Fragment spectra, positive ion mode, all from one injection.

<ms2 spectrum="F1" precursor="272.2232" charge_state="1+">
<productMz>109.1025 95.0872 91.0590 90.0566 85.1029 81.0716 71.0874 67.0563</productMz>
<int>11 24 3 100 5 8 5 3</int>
<ann>"C8H13+" "C7H11+" "" "C3H8NO2+" "C6H13+" "C6H9+" "" ""</ann>
</ms2>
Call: [M+H]+ of C15H29NO3; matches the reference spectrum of CCCCCCCCCCCC(=O)NC(C)C(=O)O. The isomer N-Dodecanoyl-N-methylglycine fits about as well. Elutes at 374 s.

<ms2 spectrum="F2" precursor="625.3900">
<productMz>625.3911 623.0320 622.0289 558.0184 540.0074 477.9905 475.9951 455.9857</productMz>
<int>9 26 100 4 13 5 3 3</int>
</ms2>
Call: Not annotated. Elutes at 551 s.

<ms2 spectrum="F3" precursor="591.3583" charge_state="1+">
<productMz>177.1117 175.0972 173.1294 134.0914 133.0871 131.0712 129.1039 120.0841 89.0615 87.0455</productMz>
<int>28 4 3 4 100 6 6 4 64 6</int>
<ann>"C8H17O4+ from *CCOCCOCCOCCO" "C8H15O4+" "" "" "" "C6H11O3+" "" "" "C4H9O2+ from *CCOCCO" "C4H7O2+"</ann>
</ms2>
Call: Level 2: HO-PEG13-OH | C26H54O14 | [M+H]+ | OCCOCCOCCOCCOCCOCCOCCOCCOCCOCCOCCOCCOCCO. Elutes at 205 s.

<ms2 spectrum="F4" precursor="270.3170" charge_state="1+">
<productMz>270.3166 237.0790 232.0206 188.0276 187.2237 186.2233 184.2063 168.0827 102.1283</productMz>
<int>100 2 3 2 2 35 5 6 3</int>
<ann>"C18H40N+ (precursor)" "" "" "" "" "C12H28N+ (loss of C6H12)" "C12H26N+ (loss of C6H14)" "" "C6H16N+"</ann>
</ms2>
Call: Composition C18H40N+; not identified further. Likely class: Organonitrogen compounds. Elutes at 360 s.

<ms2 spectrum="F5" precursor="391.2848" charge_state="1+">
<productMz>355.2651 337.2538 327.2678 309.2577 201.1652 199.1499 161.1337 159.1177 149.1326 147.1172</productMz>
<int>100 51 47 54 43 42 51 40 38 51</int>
<ann>"C24H35O2+ (loss of 2 H2O)" "C24H33O+ (loss of 3 H2O)" "C23H35O+ (loss of CH2O2 + H2O)" "C23H33+ (loss of CH6O4)" "C15H21+" "C15H19+" "C12H17+" "C12H15+" "C11H17+" "C11H15+"</ann>
</ms2>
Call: Putatively 12-Ketolithocholic acid (C24H38O4, [M+H]+): C12(C)C(=O)CC3C(CCC4CC(O)CCC43C)C1CCC2C(C)CCC(=O)O. Belongs to Lipids and lipid-like molecules / Steroids and steroid derivatives. Elutes at 327 s.

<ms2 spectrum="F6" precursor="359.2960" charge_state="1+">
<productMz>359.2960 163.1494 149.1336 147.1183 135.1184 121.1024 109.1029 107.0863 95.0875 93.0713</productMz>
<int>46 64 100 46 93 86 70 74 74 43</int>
<ann>"C24H39O2+ (precursor)" "C12H19+" "C11H17+" "C11H15+" "C10H15+" "C9H13+" "C8H13+" "C8H11+" "C7H11+" "C7H9+"</ann>
</ms2>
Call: Composition C24H39O2+; not identified further. Likely class: Steroids and steroid derivatives. Elutes at 411 s.

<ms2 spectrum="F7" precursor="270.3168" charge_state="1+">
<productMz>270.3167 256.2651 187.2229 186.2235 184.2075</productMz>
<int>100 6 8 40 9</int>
<ann>"C18H40N+ (precursor)" "" "" "C12H28N+ (loss of C6H12)" "C12H26N+ (loss of C6H14)"</ann>
</ms2>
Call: Composition C18H40N+; not identified further. Likely class: Organonitrogen compounds. Elutes at 611 s.

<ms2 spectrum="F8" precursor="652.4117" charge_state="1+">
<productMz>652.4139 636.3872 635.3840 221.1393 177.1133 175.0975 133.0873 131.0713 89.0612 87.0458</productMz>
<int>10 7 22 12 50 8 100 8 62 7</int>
<ann>"C28H62NO15+ (precursor)" "" "" "C10H21O5+" "C8H17O4+" "C8H15O4+" "" "C6H11O3+" "C4H9O2+" "C4H7O2+"</ann>
</ms2>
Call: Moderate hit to HO-PEG14-OH, OCCOCCOCCOCCOCCOCCOCCOCCOCCOCCOCCOCCOCCOCCO; C28H58O15 as [M+NH4]+. The formula is firmer than the structure. Elutes at 209 s.

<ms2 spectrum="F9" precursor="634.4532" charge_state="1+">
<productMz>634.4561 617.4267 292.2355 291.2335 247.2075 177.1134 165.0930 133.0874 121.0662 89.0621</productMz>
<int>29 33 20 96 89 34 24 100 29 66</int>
<ann>"C33H64NO10+ (precursor)" "C33H61O10+ (loss of NH3)" "" "C19H31O2+" "C17H27O+" "C8H17O4+" "C10H13O2+" "" "C8H9O+" ""</ann>
</ms2>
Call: C33H60O10, [M+NH4]+: Nonoxynol-9 or an isomer (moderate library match). CCCCCCCCCc1ccc(OCCOCCOCCOCCOCCOCCOCCOCCOCCO)cc1. Belongs to Benzenoids > Phenol ethers. Elutes at 419 s.

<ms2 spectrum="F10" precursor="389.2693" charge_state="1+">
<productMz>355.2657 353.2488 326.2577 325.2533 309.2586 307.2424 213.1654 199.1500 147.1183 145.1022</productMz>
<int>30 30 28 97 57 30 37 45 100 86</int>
<ann>"" "C24H33O2+ (loss of 2 H2O)" "" "C23H33O+ (loss of CH2O2 + H2O)" "C23H33+ (loss of CH4O4)" "C23H31+ (loss of CH6O4)" "C16H21+" "C15H19+" "C11H15+" "C11H13+"</ann>
</ms2>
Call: Composition C24H37O4+; not identified further. Likely class: Steroids and steroid derivatives. Elutes at 340 s.

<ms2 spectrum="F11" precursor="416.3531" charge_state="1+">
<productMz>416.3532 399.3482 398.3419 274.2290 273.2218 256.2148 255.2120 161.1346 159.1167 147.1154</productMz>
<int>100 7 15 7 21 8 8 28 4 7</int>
<ann>"C27H46NO2+ (precursor)" "" "C27H44NO+ (loss of H2O)" "" "C19H29O+" "" "C19H27+" "C12H17+" "C12H15+" ""</ann>
</ms2>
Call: C27H45NO2, [M+H]+: Tomatidine or an isomer (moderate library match). CC1CCC2(NC1)OC1CC3C4CCC5CC(O)CCC5(C)C4CCC3(C)C1C2C. Class: Lipids and lipid-like molecules > Steroids and steroid derivatives. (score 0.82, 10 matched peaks). Elutes at 302 s.

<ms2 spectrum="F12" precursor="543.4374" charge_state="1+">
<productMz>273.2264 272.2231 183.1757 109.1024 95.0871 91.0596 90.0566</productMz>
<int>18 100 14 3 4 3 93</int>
<ann>"" "C15H30NO3+" "C12H23O+" "" "" "" "C3H8NO2+"</ann>
</ms2>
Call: Composition C30H59N2O6+; not identified further. Likely class: Carboxylic acids and derivatives. Elutes at 375 s.

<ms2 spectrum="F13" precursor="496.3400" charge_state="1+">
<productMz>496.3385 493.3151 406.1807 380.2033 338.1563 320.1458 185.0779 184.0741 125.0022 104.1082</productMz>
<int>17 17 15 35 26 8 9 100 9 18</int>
<ann>"C24H51NO7P+ (precursor)" "" "" "" "" "" "" "C5H15NO4P+" "C2H6O4P+" "C5H14NO+"</ann>
</ms2>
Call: LPC 16:0, C24H50NO7P, [M+H]+; lysophosphatidylcholine by its class-specific fragments. Elutes at 391 s.

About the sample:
Organism: Homo sapiens
MS platform: maXis
Preparation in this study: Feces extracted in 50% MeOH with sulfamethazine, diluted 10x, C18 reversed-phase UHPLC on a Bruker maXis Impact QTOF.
Sample metadata: extract: 50% methanol; clinical group: HIV infection with opioid and methamphetamine addiction; treatment: with buffer; material: feces; method: C18 RP-UHPLC, Bruker maXis Impact
Data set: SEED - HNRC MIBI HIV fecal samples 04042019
